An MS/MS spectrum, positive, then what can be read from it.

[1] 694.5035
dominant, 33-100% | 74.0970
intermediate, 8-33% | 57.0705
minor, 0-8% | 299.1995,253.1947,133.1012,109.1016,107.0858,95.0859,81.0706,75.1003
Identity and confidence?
No confident match or formula. RT 10.4 min.

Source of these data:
Source given for the study: environmental samples
Mass spectrometer: Q Exactive HF
Preparation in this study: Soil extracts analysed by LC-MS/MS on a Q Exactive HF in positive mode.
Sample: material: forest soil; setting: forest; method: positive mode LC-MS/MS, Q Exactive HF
Project: Tuebingen Forest Soil Meta-Metabolome
